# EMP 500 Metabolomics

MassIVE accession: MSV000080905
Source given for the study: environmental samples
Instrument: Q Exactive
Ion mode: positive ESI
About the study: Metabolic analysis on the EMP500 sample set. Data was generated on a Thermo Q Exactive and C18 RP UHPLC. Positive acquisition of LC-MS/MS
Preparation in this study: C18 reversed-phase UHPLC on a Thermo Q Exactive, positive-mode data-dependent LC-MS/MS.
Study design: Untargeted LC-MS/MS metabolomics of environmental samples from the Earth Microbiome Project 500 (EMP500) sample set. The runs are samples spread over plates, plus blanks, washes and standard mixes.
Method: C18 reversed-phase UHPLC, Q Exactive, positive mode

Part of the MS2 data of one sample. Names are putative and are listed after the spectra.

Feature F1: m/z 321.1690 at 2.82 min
strong at m/z 57.034 [C3H5O+] 67.055 [C5H7+] 79.054 [C6H7+] 81.070 [C6H9+] 83.049 [C5H7O+] 91.054 [C7H7+] 93.070 [C7H9+] 95.049 [C6H7O+] 95.085 [C7H11+] 99.044 [C5H7O2+] 105.070 [C8H9+] 107.049 [C7H7O+] 107.085 [C8H11+] 109.065 [C7H9O+] 109.101 [C8H13+] 113.060 [C6H9O2+] 113.096 [C7H13O+] 117.070 [C9H9+] 119.085 [C9H11+] 121.065 [C8H9O+] 123.080 [C8H11O+] 133.065 [C9H9O+] 135.080 [C9H11O+] 137.060 [C8H9O2+] 147.080 [C10H11O+] 151.075 [C9H11O2+] 303.159 [C18H23O4+ (loss of H2O)] 321.168 [precursor].
Feature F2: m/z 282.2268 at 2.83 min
strong at m/z 71.086 [C5H11+] 87.044 [C4H7O2+] 89.060 [C4H9O2+] 133.086 195.123 [C8H19O5+ (loss of C5H13N)] 265.202 [C13H29O5+ (loss of NH3)].
weak at m/z 55.055 [C4H7+] 67.055 71.049 [C4H7O+] 79.054 [C6H7+] 81.070 [C6H9+] 83.049 [C5H7O+] 91.054 93.070 [C7H9+] 95.086 [C7H11+] 97.101 99.044 105.070 107.049 107.070 107.086 [C8H11+] 109.101 [C8H13+] 111.081 123.081 [C8H11O+] 125.096 [C8H13O+] 135.080 159.138 177.112.
Feature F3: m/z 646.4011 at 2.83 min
strong at m/z 73.029 [C3H5O2+] 87.044 [C4H7O2+] 89.060 [C4H9O2+] 99.044 [C5H7O2+] 99.080 [C6H11O+] 117.055 [C5H9O3+] 133.086.
weak at m/z 55.018 [C3H3O+] 81.070 [C6H9+] 100.047 131.070 143.107 [C8H15O2+] 161.081 [C7H13O4+] 177.112 [C8H17O4+] 205.107 347.207 391.233 447.347.
Feature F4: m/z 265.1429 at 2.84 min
strong at m/z 71.086 [C5H11+] 89.060 91.054 [C7H7+] 99.044 [C5H7O2+] 119.086 [C9H11+] 120.089 133.086 141.091 [C8H13O2+] 143.107 [C8H15O2+] 187.112 [C13H15O+ (loss of C2H6O3)] 191.070 [C11H11O3+ (loss of C4H10O)] 195.123 209.081 [C11H13O4+ (loss of C4H8)] 229.123 [C15H17O2+ (loss of 2 H2O)] 247.133 [C15H19O3+ (loss of H2O)] 265.143 [precursor].
weak at m/z 55.055 [C4H7+] 79.054 [C6H7+] 81.070 [C6H9+] 87.044 [C4H7O2+] 93.070 [C7H9+] 107.085 [C8H11+] 109.065 [C7H9O+] 123.081 [C8H11O+] 131.086 [C10H11+] 135.081 [C9H11O+] 145.101 [C11H13+] 163.075 [C10H11O2+].
Feature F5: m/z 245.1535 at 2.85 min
strong at m/z 67.055 [C5H7+] 69.070 [C5H9+] 79.054 [C6H7+] 81.070 [C6H9+] 91.054 [C7H7+] 93.070 [C7H9+] 105.070 [C8H9+] 117.070 [C9H9+] 119.086 [C9H11+] 129.070 [C10H9+] 131.086 [C10H11+] 143.086 [C11H11+] 145.101 [C11H13+] 147.080 [C10H11O+ (loss of C6H10O)] 155.086 [C12H11+ (loss of C4H10O2)] 157.101 [C12H13+ (loss of C4H8O2)] 161.096 [C11H13O+ (loss of C5H8O)] 167.085 [C13H11+ (loss of C3H10O2)] 171.117 [C13H15+ (loss of C3H6O2)] 181.101 [C14H13+ (loss of C2H8O2)] 183.117 [C14H15+ (loss of C2H6O2)] 185.096 [C13H13O+ (loss of C3H8O)] 185.132 [C14H17+ (loss of C2H4O2)] 189.091 [C12H13O2+ (loss of C4H8)] 199.148 [C15H19+ (loss of CH2O2)] 209.133 [C16H17+ (loss of 2 H2O)] 227.143 [C16H19O+ (loss of H2O)] 245.154 [precursor].
Feature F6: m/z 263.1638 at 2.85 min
strong at m/z 91.054 [C7H7+] 119.086 [C9H11+] 131.086 [C10H11+] 245.154 [C16H21O2+ (loss of H2O)].
weak at m/z 67.055 [C5H7+] 79.054 [C6H7+] 81.070 [C6H9+] 87.044 [C4H7O2+] 93.070 [C7H9+] 101.060 [C5H9O2+] 105.070 [C8H9+] 107.086 [C8H11+] 111.044 [C6H7O2+] 117.070 [C9H9+] 120.089 129.055 [C6H9O3+] 129.070 [C10H9+] 143.086 [C11H11+] 145.101 [C11H13+] 147.081 [C10H11O+] 157.101 [C12H13+] 161.096 [C11H13O+] 183.117 [C14H15+ (loss of C2H8O3)] 185.133 [C14H17+ (loss of C2H6O3)] 199.148 [C15H19+ (loss of CH2O2 + H2O)] 209.132 [C16H17+ (loss of 3 H2O)] 227.143 [C16H19O+ (loss of 2 H2O)] 263.164 [precursor].
Feature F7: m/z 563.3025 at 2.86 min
strong at m/z 89.060 [C4H9O2+] 99.044 [C5H7O2+] 133.086 563.307 [precursor].
weak at m/z 57.034 [C3H5O+] 59.050 [C3H7O+] 73.029 [C3H5O2+] 79.055 81.070 [C6H9+] 86.097 87.044 [C4H7O2+] 95.086 99.081 [C6H11O+] 101.060 [C5H9O2+] 104.107 109.065 [C7H9O+] 109.101 117.055 [C5H9O3+] 119.086 [C9H11+] 135.081 [C9H11O+] 145.101 [C11H13+] 147.081 161.097 [C11H13O+] 177.112 [C8H17O4+] 184.074 [C9H12O4+•] 201.038 357.115 447.352.
Feature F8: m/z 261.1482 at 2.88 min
strong at m/z 67.055 [C5H7+] 69.034 [C4H5O+] 79.054 [C6H7+] 81.070 [C6H9+] 83.049 [C5H7O+] 91.054 [C7H7+] 93.070 [C7H9+] 95.049 [C6H7O+] 101.060 [C5H9O2+] 105.070 [C8H9+] 107.049 [C7H7O+] 111.044 [C6H7O2+] 117.070 [C9H9+] 119.086 [C9H11+] 121.065 [C8H9O+] 129.070 [C10H9+] 131.086 [C10H11+] 141.070 [C11H9+] 143.086 [C11H11+] 147.080 [C10H11O+] 155.086 [C12H11+] 157.065 [C11H9O+] 159.081 [C11H11O+] 169.101 [C13H13+ (loss of C3H8O3)] 197.132 [C15H17+ (loss of CH2O2 + H2O)] 201.091 [C13H13O2+ (loss of C3H8O)] 243.138 [C16H19O2+ (loss of H2O)] 261.152.
Feature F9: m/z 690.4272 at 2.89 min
strong at m/z 87.044 [C4H7O2+] 89.060 [C4H9O2+] 99.044 [C5H7O2+] 99.080 [C6H11O+] 133.086 177.112 [C8H17O4+].
weak at m/z 55.018 [C3H3O+] 59.050 73.029 [C3H5O2+] 81.070 [C6H9+] 100.047 113.096 117.055 [C5H9O3+] 131.070 143.070 143.107 [C8H15O2+] 161.081 187.133 303.179 347.207.
Feature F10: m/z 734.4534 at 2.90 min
strong at m/z 73.029 [C3H5O2+] 87.044 [C4H7O2+] 89.060 [C4H9O2+] 99.044 [C5H7O2+] 99.080 [C6H11O+] 133.086.
weak at m/z 55.018 [C3H3O+] 81.070 [C6H9+] 117.055 [C5H9O3+] 131.070 143.070 143.107 161.081 [C7H13O4+] 177.112 [C8H17O4+] 447.348.
Feature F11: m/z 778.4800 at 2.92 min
strong at m/z 73.029 [C3H5O2+] 87.044 [C4H7O2+] 89.060 [C4H9O2+] 99.044 [C5H7O2+] 99.080 [C6H11O+] 117.055 [C5H9O3+] 133.086.
weak at m/z 55.018 [C3H3O+] 81.070 [C6H9+] 100.047 113.096 131.070 143.070 143.107 161.081 [C7H13O4+] 177.112 [C8H17O4+] 447.347.
Feature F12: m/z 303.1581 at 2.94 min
strong at m/z 57.034 [C3H5O+] 67.055 [C5H7+] 79.054 [C6H7+] 81.034 [C5H5O+] 81.070 [C6H9+] 91.054 [C7H7+] 93.070 [C7H9+] 95.049 [C6H7O+] 97.065 [C6H9O+] 105.070 [C8H9+] 107.049 [C7H7O+] 109.065 [C7H9O+] 117.070 [C9H9+] 119.085 [C9H11+] 121.065 [C8H9O+] 129.070 [C10H9+] 131.086 [C10H11+] 133.065 [C9H9O+] 135.080 [C9H11O+] 143.086 [C11H11+] 147.080 [C10H11O+] 149.060 [C9H9O2+] 159.080 [C11H11O+] 163.075 [C10H11O2+] 169.101 [C13H13+] 173.096 [C12H13O+] 189.091 [C12H13O2+] 285.149 [C18H21O3+ (loss of H2O)].
Feature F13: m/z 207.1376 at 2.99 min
strong at m/z 84.960 85.028 [C4H5O2+] 105.070 [C8H9+] 107.085 [C8H11+] 109.065 [C7H9O+ (loss of C6H10O)] 119.086 [C9H11+ (loss of C4H8O2)] 121.101 [C9H13+ (loss of C4H6O2)] 123.117 [C9H15+ (loss of C4H4O2)] 131.085 [C10H11+ (loss of C3H8O2)] 145.101 [C11H13+ (loss of C2H6O2)] 147.081 [C10H11O+ (loss of C3H8O)] 147.117 [C11H15+ (loss of C2H4O2)] 149.096 [C10H13O+ (loss of C3H6O)] 156.093 [C12H12+•] 174.104 [C12H14O+•] 189.127 [C13H17O+ (loss of H2O)] 207.138 [precursor].
weak at m/z 81.070 [C6H9+] 85.065 [C5H9O+] 91.054 [C7H7+] 95.085 [C7H11+] 123.080 [C8H11O+ (loss of C5H8O)] 137.096 [C9H13O+ (loss of C4H6O)] 143.085 [C11H11+ (loss of C2H8O2)] 151.075 [C9H11O2+ (loss of C4H8)] 161.133 [C12H17+ (loss of CH2O2)] 163.112 [C11H15O+ (loss of C2H4O)] 171.117 [C13H15+ (loss of 2 H2O)].
Feature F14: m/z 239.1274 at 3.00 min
strong at m/z 89.060 93.070 [C7H9+] 105.033 107.085 [C8H11+] 133.086 133.101 135.117 [C10H15+] 161.096 [C11H13O+ (loss of C2H6O3)] 179.107 [C11H15O2+ (loss of C2H4O2)].
weak at m/z 59.050 73.029 73.065 91.054 [C7H7+] 105.070 [C8H9+] 109.101 [C8H13+] 117.091 119.086 [C9H11+] 121.065 [C8H9O+] 123.044 [C7H7O2+] 123.080 [C8H11O+] 151.112 [C10H15O+ (loss of C3H4O3)] 163.075 [C10H11O2+ (loss of C3H8O2)] 177.112 180.110 195.123 239.127 [precursor].
Feature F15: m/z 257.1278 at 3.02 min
strong at m/z 212.107 [C14H14NO+ (loss of CH3NO)] 228.089 [C13H12N2O2+•] 229.098 [C13H13N2O2+ (loss of C2H4)] 229.133 [C14H17N2O+ (loss of CO)] 242.105 [C14H14N2O2+•] 257.128 [precursor].
weak at m/z 89.060 105.034 [C7H5O+] 133.086 163.075 [C10H11O2+ (loss of C5H6N2)] 184.076 [C12H10NO+ (loss of C3H7NO)] 184.112 [C13H14N+ (loss of C2H3NO2)] 186.115 187.086 [C11H11N2O+ (loss of C4H6O)] 197.084 [C13H11NO+•] 200.094 [C12H12N2O+•] 201.103 [C12H13N2O+ (loss of C3H4O)] 201.139 [C13H17N2+ (loss of C2O2)] 213.066 [C12H9N2O2+ (loss of C3H8)] 213.100 214.107 227.082 [C13H11N2O2+ (loss of C2H6)] 230.138 239.118 [C15H15N2O+ (loss of H2O)] 239.148 240.102 [C15H14NO2+ (loss of NH3)] 241.097 [C14H13N2O2+ (loss of CH4)] 243.108.
Feature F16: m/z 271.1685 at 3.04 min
strong at m/z 67.055 [C5H7+] 79.054 [C6H7+] 81.070 [C6H9+] 91.054 [C7H7+] 93.070 [C7H9+] 95.086 [C7H11+] 105.070 [C8H9+] 107.086 [C8H11+] 117.070 [C9H9+] 119.086 [C9H11+] 129.070 [C10H9+] 131.086 [C10H11+] 133.101 141.070 [C11H9+] 143.086 [C11H11+] 145.101 [C11H13+] 155.085 [C12H11+] 157.101 [C12H13+] 159.117 [C12H15+] 169.101 [C13H13+] 171.117 [C13H15+] 172.125 [C13H16+•] 183.117 [C14H15+ (loss of C4H8O2)] 199.112 [C14H15O+ (loss of C4H8O)] 211.148 [C16H19+ (loss of C2H4O2)] 225.164 [C17H21+ (loss of CH2O2)] 253.159 [C18H21O+ (loss of H2O)] 271.169 [precursor].
Feature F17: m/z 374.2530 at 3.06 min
strong at m/z 60.081 [C3H10N+] 85.028 [C4H5O2+] 255.159 [C14H23O4+] 374.254 [precursor].
weak at m/z 57.034 69.070 79.054 93.070 97.065 107.086 109.065 [C7H9O+] 133.065 135.117 [C10H15+] 144.102 [C7H14NO2+] 153.127 [C10H17O+].
Feature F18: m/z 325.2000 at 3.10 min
strong at m/z 55.055 [C4H7+] 57.034 [C3H5O+] 67.055 [C5H7+] 79.054 [C6H7+] 81.070 [C6H9+] 83.049 [C5H7O+] 91.054 [C7H7+] 93.070 [C7H9+] 95.049 [C6H7O+] 95.086 [C7H11+] 97.101 [C7H13+] 105.070 [C8H9+] 107.086 [C8H11+] 109.065 [C7H9O+] 109.101 [C8H13+] 117.070 [C9H9+] 119.085 [C9H11+] 121.065 [C8H9O+] 121.101 [C9H13+] 125.096 [C8H13O+] 131.085 [C10H11+] 133.101 135.080 [C9H11O+] 149.096 [C10H13O+] 159.081 289.179 307.190 [C18H27O4+ (loss of H2O)] 325.201 [precursor].
Feature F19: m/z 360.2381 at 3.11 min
strong at m/z 55.055 [C4H7+] 57.034 [C3H5O+] 67.055 [C5H7+] 69.034 [C4H5O+] 79.054 [C6H7+] 81.034 [C5H5O+] 81.070 [C6H9+] 83.049 [C5H7O+] 91.054 [C7H7+] 93.070 [C7H9+] 95.049 [C6H7O+] 95.085 [C7H11+] 97.101 [C7H13+] 105.070 [C8H9+] 107.049 [C7H7O+] 107.085 [C8H11+] 109.065 [C7H9O+] 109.101 [C8H13+] 119.086 [C9H11+] 121.065 [C8H9O+] 121.101 [C9H13+] 123.080 [C8H11O+] 125.096 [C8H13O+] 131.086 [C10H11+] 135.080 [C9H11O+] 137.096 [C9H13O+] 145.101 [C11H13+] 147.080 [C10H11O+].
Feature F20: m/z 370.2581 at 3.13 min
strong at m/z 79.054 [C6H7+] 81.070 [C6H9+] 89.060 91.054 [C7H7+] 93.070 [C7H9+] 107.085 [C8H11+] 117.070 [C9H9+] 119.086 [C9H11+] 131.085 [C10H11+] 133.086 133.101 177.112.
weak at m/z 67.055 [C5H7+] 69.070 [C5H9+] 87.044 [C4H7O2+] 95.085 [C7H11+] 105.070 [C8H9+] 125.096 [C8H13O+] 129.070 [C10H9+] 135.080 [C9H11O+] 143.085 [C11H11+] 145.101 [C11H13+] 157.101 [C12H13+] 159.117 [C12H15+] 161.096 [C11H13O+] 169.101 [C13H13+] 183.117 [C14H15+] 201.127 [C14H17O+].

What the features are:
F1 (321.1690): Composition C18H25O5+; not identified further.
F2 (282.2268): C13H32NO5+; most likely C13H28O5 as [M+NH4]+. No structure assigned. Likely class: Organooxygen compounds.
F3 (646.4011): C29H60NO14+; most likely C29H56O14 as [M+NH4]+. No structure assigned. Likely class: Carboxylic acids and derivatives.
Ranked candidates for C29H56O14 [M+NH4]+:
- C#CCOCCOCCOCCOCCOCCOCCOCCOCCOCCOCCOCCOCCOCCO 21%
- not listed 79%
F4 (265.1429): Composition C15H21O4+; not identified further.
F5 (245.1535): Composition C16H21O2+; not identified further. Possibly an in-source product of F6.
F6 (263.1638): Composition C16H23O3+; not identified further.
F7 (563.3025): C25H48NaO12+; most likely C25H48O12 as [M+Na]+. No structure assigned. This ion alone may not settle the call.
F8 (261.1482): Composition C16H21O3+; not identified further.
F9 (690.4272): C31H64NO15+; most likely C31H60O15 as [M+NH4]+. No structure assigned. Likely class: Organooxygen compounds.
Ranked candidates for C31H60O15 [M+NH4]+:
- C#CCOCCOCCOCCOCCOCCOCCOCCOCCOCCOCCOCCOCCOCCOCCO 19%
- C=CC(=O)OCCOCCOCCOCCOCCOCCOCCOCCOCCOCCOCCOCCOCCOCC 6%
- not listed 75%
F10 (734.4534): C33H68NO16+; most likely C33H64O16 as [M+NH4]+. No structure assigned.
F11 (778.4800): C35H72NO17+; most likely C35H68O17 as [M+NH4]+. No structure assigned.
Ranked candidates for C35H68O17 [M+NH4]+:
- C#CCOCCOCCOCCOCCOCCOCCOCCOCCOCCOCCOCCOCCOCCOCCOCCOCCO 16%
- not listed 84%
F12 (303.1581): Composition C18H23O4+; not identified further.
F13 (207.1376): Composition C13H19O2+; not identified further.
F14 (239.1274): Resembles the [M+H]+ spectrum of Loliolide (CC1(C)CC(O)CC2(C)OC(=O)C=C12, m/z 197.1172); the precursor differs by +C2H2O. 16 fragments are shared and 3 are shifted. That gives C13H18O4 ([M+H]+). The formula is firmer than the structure.
F15 (257.1278): Composition C15H17N2O2+; not identified further.
F16 (271.1685): Composition C18H23O2+; not identified further.
F17 (374.2530): [M+H]+ of CAR 12:1;O2, C19H35NO6 (rule-based lipid annotation).
F18 (325.2000): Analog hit: FA 18:3;O2 | [M+H-H2O]+ | delta +31.9898 | +O2. (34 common, 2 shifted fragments) Ion formula C18H29O5+. Most simply two more oxygens, position undetermined. The link is tentative.
F19 (360.2381): C18H34NO6+; most likely C18H30O6 as [M+NH4]+. No structure assigned.
F20 (370.2581): Composition C20H36NO5+; not identified further.
